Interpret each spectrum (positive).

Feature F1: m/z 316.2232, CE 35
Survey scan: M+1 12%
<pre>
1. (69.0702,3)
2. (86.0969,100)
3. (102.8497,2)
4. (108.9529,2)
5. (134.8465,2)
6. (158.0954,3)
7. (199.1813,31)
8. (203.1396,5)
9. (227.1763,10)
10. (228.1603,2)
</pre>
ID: C15H30N3O4+; most likely C15H29N3O4 as [M+H]+. No structure assigned. Class: Polypeptides. Eluted at 6.1 min.
Chance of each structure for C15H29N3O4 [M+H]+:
  0.09 Ile-Ile-Ala, CCC(C)C(N)C(=O)NC(C(=O)NC(C)C(=O)O)C(C)CC
  0.06 Leu-Leu-Ala, CC(C)CC(N)C(=O)NC(CC(C)C)C(=O)NC(C)C(=O)O
  0.06 Ile-Leu-Ala, CCC(C)C(N)C(=O)NC(CC(C)C)C(=O)NC(C)C(=O)O
  0.05 Leu-Ile-Ala, CCC(C)C(NC(=O)C(N)CC(C)C)C(=O)NC(C)C(=O)O
  0.74 other
Peak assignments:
  86.0969 = C5H12N+
  199.1813 = C11H23N2O+ (loss of C4H7NO3)
  203.1396 = C9H19N2O3+ (loss of C6H11NO)
  227.1763 = C12H23N2O2+ (loss of C3H7NO2)

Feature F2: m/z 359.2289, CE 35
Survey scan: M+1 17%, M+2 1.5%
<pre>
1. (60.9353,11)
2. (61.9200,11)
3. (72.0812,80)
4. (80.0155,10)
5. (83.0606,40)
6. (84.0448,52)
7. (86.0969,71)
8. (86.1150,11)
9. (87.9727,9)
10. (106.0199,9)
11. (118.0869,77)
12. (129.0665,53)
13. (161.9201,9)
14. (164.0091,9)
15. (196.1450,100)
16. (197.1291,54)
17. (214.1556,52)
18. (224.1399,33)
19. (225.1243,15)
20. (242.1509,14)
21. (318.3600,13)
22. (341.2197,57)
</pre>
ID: C16H31N4O5+; most likely C16H30N4O5 as [M+H]+. No structure assigned. Eluted at 6.2 min.
Peak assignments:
  72.0812 = C4H10N+
  83.0606 = C4H7N2+
  84.0448 = C4H6NO+
  86.0969 = C5H12N+
  118.0869 = C5H12NO2+
  129.0665 = C5H9N2O2+
  196.1450 = C10H18N3O+ (loss of C6H13NO4)
  197.1291 = C10H17N2O2+ (loss of C6H14N2O3)
  214.1556 = C10H20N3O2+ (loss of C6H11NO3)
  224.1399 = C11H18N3O2+ (loss of C5H13NO3)
  225.1243 = C11H17N2O3+ (loss of C5H14N2O2)
  242.1509 = C11H20N3O3+ (loss of C5H11NO2)
  341.2197 = C16H29N4O4+ (loss of H2O)

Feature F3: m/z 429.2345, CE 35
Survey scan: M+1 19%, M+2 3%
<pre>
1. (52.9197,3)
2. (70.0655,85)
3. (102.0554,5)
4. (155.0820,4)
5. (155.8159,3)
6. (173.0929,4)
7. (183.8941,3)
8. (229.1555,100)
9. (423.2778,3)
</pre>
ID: C19H33N4O7+; most likely C19H32N4O7 as [M+H]+. No structure assigned. Eluted at 6.3 min.
Peak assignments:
  70.0655 = C4H8N+
  102.0554 = C4H8NO2+
  173.0929 = C7H13N2O3+
  229.1555 = C11H21N2O3+

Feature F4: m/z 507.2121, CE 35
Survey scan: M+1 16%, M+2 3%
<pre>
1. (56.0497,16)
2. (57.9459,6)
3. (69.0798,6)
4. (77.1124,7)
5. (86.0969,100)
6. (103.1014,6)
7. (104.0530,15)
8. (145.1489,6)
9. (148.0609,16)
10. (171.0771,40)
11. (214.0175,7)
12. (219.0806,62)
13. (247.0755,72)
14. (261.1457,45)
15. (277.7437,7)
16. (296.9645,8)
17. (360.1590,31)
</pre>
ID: C20H35N4O9S+; most likely C20H34N4O9S as [M+H]+. No structure assigned. Class: Polypeptides. Eluted at 6.4 min.
Chance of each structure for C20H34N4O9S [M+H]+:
  0.07 CSCCC(NC(=O)C(N)CC(=O)O)C(=O)NC(CC(C)C)C(=O)NC(CCC(=O)O)C(=O)O (in silico)
  0.03 CCC(C)C(NC(=O)C(CCSC)NC(=O)C(N)CC(=O)O)C(=O)NC(CCC(=O)O)C(=O)O (in silico)
  0.90 other
Peak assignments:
  56.0497 = C3H6N+
  86.0969 = C5H12N+
  104.0530 = C4H10NS+
  148.0609 = C5H10NO4+
  171.0771 = C7H11N2O3+
  214.0175 = C8H8NO4S+
  261.1457 = C11H21N2O5+

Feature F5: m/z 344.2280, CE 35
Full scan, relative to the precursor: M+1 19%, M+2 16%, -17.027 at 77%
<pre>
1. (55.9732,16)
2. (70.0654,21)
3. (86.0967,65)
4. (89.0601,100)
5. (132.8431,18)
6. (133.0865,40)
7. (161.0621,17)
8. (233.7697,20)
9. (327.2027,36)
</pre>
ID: Composition C14H34NO8+; not identified further. Eluted at 6.6 min.
Peak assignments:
  89.0601 = C4H9O2+
  133.0865 = C6H13O3+
  327.2027 = C14H31O8+ (loss of NH3)

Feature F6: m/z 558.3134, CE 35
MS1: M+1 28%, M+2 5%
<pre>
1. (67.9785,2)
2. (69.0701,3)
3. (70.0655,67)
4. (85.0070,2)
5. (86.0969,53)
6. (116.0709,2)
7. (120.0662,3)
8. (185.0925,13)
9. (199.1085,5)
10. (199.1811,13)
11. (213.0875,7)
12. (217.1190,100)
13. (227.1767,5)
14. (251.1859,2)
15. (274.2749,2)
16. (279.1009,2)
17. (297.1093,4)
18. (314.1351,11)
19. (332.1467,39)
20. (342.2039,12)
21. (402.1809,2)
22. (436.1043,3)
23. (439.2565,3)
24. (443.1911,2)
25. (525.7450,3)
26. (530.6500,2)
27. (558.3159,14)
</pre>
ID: C25H44N5O9+; most likely C25H43N5O9 as [M+H]+. No structure assigned. Eluted at 6.8 min.
Peak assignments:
  70.0655 = C4H8N+
  86.0969 = C5H12N+
  185.0925 = C8H13N2O3+
  199.1085 = C9H15N2O3+
  199.1811 = C11H23N2O+
  213.0875 = C9H13N2O4+
  217.1190 = C9H17N2O4+
  227.1767 = C12H23N2O2+
  314.1351 = C13H20N3O6+
  332.1467 = C13H22N3O7+
  342.2039 = C16H28N3O5+
  558.3159 = precursor

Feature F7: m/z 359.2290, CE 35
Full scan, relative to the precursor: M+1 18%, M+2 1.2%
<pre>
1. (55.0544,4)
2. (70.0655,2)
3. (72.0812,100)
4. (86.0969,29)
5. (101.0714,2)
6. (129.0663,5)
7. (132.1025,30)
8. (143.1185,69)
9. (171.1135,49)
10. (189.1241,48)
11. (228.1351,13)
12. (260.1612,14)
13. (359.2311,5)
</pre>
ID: C16H31N4O5+; most likely C16H30N4O5 as [M+H]+. No structure assigned. Class: Polypeptides. Eluted at 7.0 min.
Peak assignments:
  72.0812 = C4H10N+
  86.0969 = C5H12N+
  129.0663 = C5H9N2O2+
  132.1025 = C6H14NO2+
  143.1185 = C7H15N2O+
  171.1135 = C8H15N2O2+ (loss of C8H16N2O3)
  189.1241 = C8H17N2O3+ (loss of C8H14N2O2)
  228.1351 = C10H18N3O3+ (loss of C6H13NO2)
  260.1612 = C11H22N3O4+ (loss of C5H9NO)
  359.2311 = precursor

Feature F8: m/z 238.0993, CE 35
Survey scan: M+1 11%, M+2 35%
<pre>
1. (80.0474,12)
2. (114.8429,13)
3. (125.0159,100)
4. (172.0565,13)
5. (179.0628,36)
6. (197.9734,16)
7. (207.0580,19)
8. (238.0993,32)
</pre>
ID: Composition C13H17ClNO+; not identified further. Class: Benzene and substituted derivatives. Eluted at 7.0 min.
Peak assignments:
  125.0159 = C7H6Cl+ (loss of C6H11NO)
  179.0628 = C11H12Cl+ (loss of C2H5NO)
  207.0580 = C12H12ClO+ (loss of CH5N)
  238.0993 = precursor

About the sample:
Organism: Vibrio cholerae
Mass spectrometer: Thermo Fusion Orbitrap
Method: rp pos
Strain: N16961 background
Material: bacterial cells
Sample: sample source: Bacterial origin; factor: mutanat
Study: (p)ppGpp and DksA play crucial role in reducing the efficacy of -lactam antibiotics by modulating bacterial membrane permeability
